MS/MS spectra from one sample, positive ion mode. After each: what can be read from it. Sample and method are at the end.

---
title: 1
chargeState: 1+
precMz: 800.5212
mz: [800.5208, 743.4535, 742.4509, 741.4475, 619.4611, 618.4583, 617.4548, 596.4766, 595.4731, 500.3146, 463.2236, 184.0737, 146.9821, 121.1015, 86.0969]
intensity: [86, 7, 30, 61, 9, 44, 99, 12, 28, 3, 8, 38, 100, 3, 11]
ann: ["precursor", null, null, "C41H67NaO8P+ (C3H9N lost)", null, null, null, null, null, null, null, null, "C2H5NaO4P+", null, "C5H12N+"]
Result: Composition C44H76NNaO8P+; not identified further. Eluted at 595 s.

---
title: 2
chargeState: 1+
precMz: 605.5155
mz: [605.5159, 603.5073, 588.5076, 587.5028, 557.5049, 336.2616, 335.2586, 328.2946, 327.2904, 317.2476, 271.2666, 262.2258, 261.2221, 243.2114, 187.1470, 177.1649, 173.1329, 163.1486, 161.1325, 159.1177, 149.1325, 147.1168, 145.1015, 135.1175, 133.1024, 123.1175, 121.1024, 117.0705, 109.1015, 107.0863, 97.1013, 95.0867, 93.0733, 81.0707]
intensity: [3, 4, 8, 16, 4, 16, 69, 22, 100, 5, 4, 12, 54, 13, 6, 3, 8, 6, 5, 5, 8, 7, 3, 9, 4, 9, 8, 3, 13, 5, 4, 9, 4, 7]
ann: ["precursor", null, null, "C38H67O4+ (H2O lost)", null, null, "C21H35O3+", null, "C20H39O3+", "C21H33O2+", null, null, "C18H29O+", "C18H27+", null, null, "C13H17+", "C12H19+", "C12H17+", "C12H15+", "C11H17+", "C11H15+", null, "C10H15+", "C10H13+", "C9H15+", "C9H13+", null, "C8H13+", "C8H11+", null, "C7H11+", null, "C6H9+"]
Result: C38H69O5+; most likely C38H68O5 as [M+H]+. No structure assigned. Eluted at 624 s.

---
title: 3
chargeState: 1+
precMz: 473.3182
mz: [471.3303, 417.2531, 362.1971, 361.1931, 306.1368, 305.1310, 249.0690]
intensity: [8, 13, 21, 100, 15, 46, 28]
ann: [null, null, null, "C21H30O3P+", null, "C17H22O3P+", "C13H14O3P+"]
Result: C29H46O3P+; most likely C29H45O3P as [M+H]+. No structure assigned. Class: Benzene and substituted derivatives. Eluted at 591 s.
Ranked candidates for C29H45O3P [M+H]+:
- CC(C)(C)c1ccc(OP(C)(=O)Oc2ccc(C(C)(C)C)cc2C(C)(C)C)c(C(C)(C)C)c1: 25%
- bis(2,4-ditert-butylphenyl) methyl phosphite, COP(Oc1ccc(C(C)(C)C)cc1C(C)(C)C)Oc1ccc(C(C)(C)C)cc1C(C)(C)C: 14%
- Cc1cc(C(C)(C)C)c(OP(O)Oc2ccc(C(C)(C)C)cc2C(C)(C)C)c(C(C)(C)C)c1: 11%
- something else: 50%

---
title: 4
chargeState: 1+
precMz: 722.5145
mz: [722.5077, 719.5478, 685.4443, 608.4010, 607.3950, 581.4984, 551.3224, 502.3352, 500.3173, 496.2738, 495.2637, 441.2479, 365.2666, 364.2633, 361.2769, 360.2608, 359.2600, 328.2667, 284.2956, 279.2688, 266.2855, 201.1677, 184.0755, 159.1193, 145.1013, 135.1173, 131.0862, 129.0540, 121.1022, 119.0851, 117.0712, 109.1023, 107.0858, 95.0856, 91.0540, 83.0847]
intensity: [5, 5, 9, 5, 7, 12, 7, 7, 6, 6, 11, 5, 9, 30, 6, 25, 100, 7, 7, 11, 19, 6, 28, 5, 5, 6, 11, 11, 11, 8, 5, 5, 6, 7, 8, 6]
ann: ["precursor", null, null, null, null, null, null, null, null, null, null, null, null, null, null, null, "C23H35O3+", null, "C18H38NO+", "C19H35O+", "C18H36N+", null, "C12H10NO+", null, "C11H13+", "C10H15+", "C10H11+", "C6H9O3+", "C9H13+", "C9H11+", null, "C8H13+", "C8H11+", "C7H11+", "C7H7+", null]
Result: Composition C41H73NO7P+; not identified further. Eluted at 655 s.

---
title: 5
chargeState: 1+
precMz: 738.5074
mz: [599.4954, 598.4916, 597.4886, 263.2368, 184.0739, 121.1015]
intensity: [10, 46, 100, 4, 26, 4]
ann: [null, null, "C39H65O4+", null, "C5H15NO4P+", "C9H13+"]
Result: Composition C41H73NO8P+; not identified further. Class: Glycerophospholipids. Eluted at 603 s.

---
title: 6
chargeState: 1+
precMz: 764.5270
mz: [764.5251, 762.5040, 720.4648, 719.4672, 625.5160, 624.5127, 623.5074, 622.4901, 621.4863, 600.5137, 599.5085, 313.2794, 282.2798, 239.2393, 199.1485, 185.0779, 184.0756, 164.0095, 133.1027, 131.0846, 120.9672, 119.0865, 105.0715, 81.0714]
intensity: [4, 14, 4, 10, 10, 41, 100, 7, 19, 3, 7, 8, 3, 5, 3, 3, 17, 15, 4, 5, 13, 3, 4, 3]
ann: ["precursor", null, null, "C41H68O8P+ (C2H7N lost)", null, null, "C41H67O4+", null, "C34H70O7P+", null, null, null, null, null, null, null, "C12H10NO+", null, null, null, null, null, null, null]
Result: Composition C43H75NO8P+; not identified further. Class: Glycerophospholipids. Eluted at 662 s.

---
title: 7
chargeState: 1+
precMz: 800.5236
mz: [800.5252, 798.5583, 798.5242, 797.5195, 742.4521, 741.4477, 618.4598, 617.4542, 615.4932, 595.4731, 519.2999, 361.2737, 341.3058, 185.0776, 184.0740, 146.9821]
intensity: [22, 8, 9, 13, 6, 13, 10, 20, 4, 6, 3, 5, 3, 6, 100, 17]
ann: ["precursor", null, null, null, null, "C41H67NaO8P+ (C3H9N lost)", null, null, "C39H68O3P+", null, null, null, null, null, null, "C2H5NaO4P+"]
Result: Composition C44H76NNaO8P+; not identified further. Class: Glycerophospholipids. Eluted at 620 s.

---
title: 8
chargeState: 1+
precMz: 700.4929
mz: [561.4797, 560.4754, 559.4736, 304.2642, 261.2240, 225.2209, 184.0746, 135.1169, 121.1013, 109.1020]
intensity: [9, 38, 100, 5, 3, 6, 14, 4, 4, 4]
ann: [null, null, "C36H63O4+", "C20H34NO+", null, null, "C5H15NO4P+", null, null, null]
Result: Composition C38H71NO8P+; not identified further. Class: Glycerophospholipids. Eluted at 614 s.

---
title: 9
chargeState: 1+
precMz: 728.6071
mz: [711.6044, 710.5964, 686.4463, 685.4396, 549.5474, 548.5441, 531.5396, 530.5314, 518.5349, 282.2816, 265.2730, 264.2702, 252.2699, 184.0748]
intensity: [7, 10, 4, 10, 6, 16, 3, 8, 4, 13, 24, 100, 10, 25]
ann: [null, "C42H80NO7+ (H2O lost)", null, null, null, null, null, "C36H68NO+", null, null, null, "C18H34N+", "C17H34N+", null]
Result: Level 3: HexCer 18:1;O2/18:0 | C42H81NO8 | [M+H]+. Eluted at 660 s.

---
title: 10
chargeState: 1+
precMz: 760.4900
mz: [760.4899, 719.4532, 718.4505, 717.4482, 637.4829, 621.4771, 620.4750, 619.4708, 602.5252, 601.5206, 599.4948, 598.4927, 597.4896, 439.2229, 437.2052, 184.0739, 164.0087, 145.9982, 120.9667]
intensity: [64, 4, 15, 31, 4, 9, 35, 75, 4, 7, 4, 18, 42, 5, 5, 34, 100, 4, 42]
ann: ["precursor", null, null, "C39H67NaO8P+ (C2H5N lost)", null, null, null, "C39H64NaO4+", null, null, null, null, "C39H65O4+", "C21H37NaO6P+", null, null, "C2H8NNaO4P+", null, null]
Result: Composition C41H72NNaO8P+; not identified further. Class: Glycerophospholipids. Eluted at 606 s.

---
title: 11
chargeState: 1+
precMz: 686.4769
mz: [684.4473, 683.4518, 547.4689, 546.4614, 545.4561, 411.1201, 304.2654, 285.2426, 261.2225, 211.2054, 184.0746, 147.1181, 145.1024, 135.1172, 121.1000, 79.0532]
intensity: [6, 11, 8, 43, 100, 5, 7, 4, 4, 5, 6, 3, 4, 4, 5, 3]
ann: [null, null, null, null, "C35H61O4+", null, "C20H34NO+", null, null, "C14H27O+", "C5H15NO4P+", null, null, null, null, null]
Result: Composition C37H69NO8P+; not identified further. Class: Glycerophospholipids. Eluted at 592 s.

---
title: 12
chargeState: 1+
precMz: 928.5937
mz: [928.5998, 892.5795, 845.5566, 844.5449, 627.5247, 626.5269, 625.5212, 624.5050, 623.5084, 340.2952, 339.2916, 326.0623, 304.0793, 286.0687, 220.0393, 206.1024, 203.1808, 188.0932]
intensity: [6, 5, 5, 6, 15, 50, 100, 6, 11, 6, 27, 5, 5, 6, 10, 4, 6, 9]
ann: ["precursor", null, "C45H82O12P+ (C4H5NO lost)", null, null, "C37H73NO4P+", "C41H69O4+", "C33H70NO9+", "C34H71O9+", null, "C21H39O3+", null, "C8H19NO9P+", "C8H17NO8P+", null, "C8H16NO5+", "C15H23+", "C8H14NO4+"]
Result: C49H87NO13P+; most likely C49H86NO13P as [M+H]+. No structure assigned. Class: Glycerophospholipids. Eluted at 632 s.

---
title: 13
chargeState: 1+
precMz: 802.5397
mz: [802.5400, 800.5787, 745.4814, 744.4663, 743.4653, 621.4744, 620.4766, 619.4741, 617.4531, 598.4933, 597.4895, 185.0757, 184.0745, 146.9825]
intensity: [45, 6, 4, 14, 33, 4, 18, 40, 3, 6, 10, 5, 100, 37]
ann: ["precursor", null, null, null, "C41H69NaO8P+ (C3H9N lost)", null, null, "C41H63O4+", null, "C33H70NNaO4P+", null, null, null, "C2H5NaO4P+"]
Result: Composition C44H78NNaO8P+; not identified further. Eluted at 653 s.

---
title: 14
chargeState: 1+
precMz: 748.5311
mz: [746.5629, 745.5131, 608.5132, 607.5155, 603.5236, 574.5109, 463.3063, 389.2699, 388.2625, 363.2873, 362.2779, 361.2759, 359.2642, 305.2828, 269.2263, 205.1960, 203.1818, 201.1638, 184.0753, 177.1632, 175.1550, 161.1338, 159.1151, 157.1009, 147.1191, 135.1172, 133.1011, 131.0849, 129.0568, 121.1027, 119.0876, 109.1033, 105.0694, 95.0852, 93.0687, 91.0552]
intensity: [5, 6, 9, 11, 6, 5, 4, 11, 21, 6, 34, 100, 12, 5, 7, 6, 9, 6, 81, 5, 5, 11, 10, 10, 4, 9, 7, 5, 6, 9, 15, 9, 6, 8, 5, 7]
ann: [null, null, null, null, null, null, null, "C24H37O4+", "C20H39NO4P+", null, null, "C23H37O3+", null, null, "C20H29+", "C15H25+", null, "C15H21+", "C12H10NO+", "C13H21+", null, "C12H17+", null, "C12H13+", null, "C10H15+", "C10H13+", "C10H11+", null, null, null, null, "C8H9+", "C7H11+", null, "C7H7+"]
Result: Composition C43H75NO7P+; not identified further. Class: Glycerophospholipids. Eluted at 665 s.

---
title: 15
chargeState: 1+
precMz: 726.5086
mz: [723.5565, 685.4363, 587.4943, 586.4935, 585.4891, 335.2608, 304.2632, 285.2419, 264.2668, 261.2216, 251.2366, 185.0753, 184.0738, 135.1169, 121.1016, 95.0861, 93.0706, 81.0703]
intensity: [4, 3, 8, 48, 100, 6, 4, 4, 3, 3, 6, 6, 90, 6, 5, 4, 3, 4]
ann: [null, null, null, null, "C38H65O4+", null, null, null, null, null, "C17H31O+", null, "C5H15NO4P+", "C10H15+", "C9H13+", "C7H11+", null, null]
Result: Composition C40H73NO8P+; not identified further. Eluted at 619 s.

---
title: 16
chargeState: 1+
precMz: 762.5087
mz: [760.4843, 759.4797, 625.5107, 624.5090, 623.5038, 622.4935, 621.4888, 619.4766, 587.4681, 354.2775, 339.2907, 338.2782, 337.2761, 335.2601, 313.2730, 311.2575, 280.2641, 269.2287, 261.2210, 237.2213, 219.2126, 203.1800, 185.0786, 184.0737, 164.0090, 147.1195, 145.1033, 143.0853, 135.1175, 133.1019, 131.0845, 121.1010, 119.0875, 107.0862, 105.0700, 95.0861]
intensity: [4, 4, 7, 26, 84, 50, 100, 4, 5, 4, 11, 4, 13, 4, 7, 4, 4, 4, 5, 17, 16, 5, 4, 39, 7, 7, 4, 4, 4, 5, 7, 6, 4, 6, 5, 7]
ann: [null, null, null, null, "C41H67O4+", null, "C41H65O4+", null, "C37H63O5+", "C17H41NO4P+", "C21H39O3+", null, "C21H37O3+", "C21H35O3+", null, null, "C18H34NO+", null, "C18H29O+", "C16H29O+", null, "C15H23+", null, "C5H15NO4P+", null, null, null, null, "C10H15+", "C10H13+", null, "C9H13+", null, "C8H11+", "C8H9+", "C7H11+"]
Result: Composition C43H73NO8P+; not identified further. Class: Glycerophospholipids. Eluted at 637 s.

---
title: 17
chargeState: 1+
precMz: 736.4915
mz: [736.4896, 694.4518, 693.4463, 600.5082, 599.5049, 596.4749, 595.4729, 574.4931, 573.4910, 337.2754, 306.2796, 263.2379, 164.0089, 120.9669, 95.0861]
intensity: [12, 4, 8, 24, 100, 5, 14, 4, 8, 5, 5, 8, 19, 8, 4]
ann: ["precursor", null, "C37H67NaO8P+ (C2H5N lost)", null, null, null, null, null, "C37H65O4+", "C21H37O3+", "C20H36NO+", "C18H31O+", "C2H8NNaO4P+", null, null]
Result: C39H72NNaO8P+; most likely C39H72NO8P as [M+Na]+. No structure assigned. Class: Glycerophospholipids. Eluted at 642 s.

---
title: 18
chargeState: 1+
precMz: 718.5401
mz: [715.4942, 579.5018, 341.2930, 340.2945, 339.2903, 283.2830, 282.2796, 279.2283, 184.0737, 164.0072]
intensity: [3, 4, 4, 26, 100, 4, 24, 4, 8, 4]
ann: [null, null, null, null, "C21H39O3+", null, "C18H36NO+", null, "C5H15NO4P+", null]
Result: C39H77NO8P+; most likely C39H76NO8P as [M+H]+. No structure assigned. Class: Glycerophospholipids. Eluted at 620 s.
Ranked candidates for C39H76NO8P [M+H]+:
- CCCCCCCCC=CCCCCCCCC(=O)OCC(O)COP(=O)(O)OCCNC(=O)CCCCCCCCCCCCCCC: 30%
- CCCCCCCCCCCCCCCC=CC(=O)OC(CO)COP(=O)(O)OC(CN)C(=O)CCCCCCCCCCCCCCC: 4%
- CCCCCCCCCCCCC=COCC(COP(=O)(O)OCCNC(=O)CCCCCCCCCCCCCCC)OC(=O)CCC: 3%
- something else: 63%

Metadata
Source given for the study: food metagenome
MS platform: maXis
Preparation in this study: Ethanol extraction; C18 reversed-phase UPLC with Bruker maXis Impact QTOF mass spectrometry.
Extract: ethanol
Method: C18 RP-UPLC, Bruker maXis Impact QTOF
Material: food
Project: ONR - Human Diet - QTOF
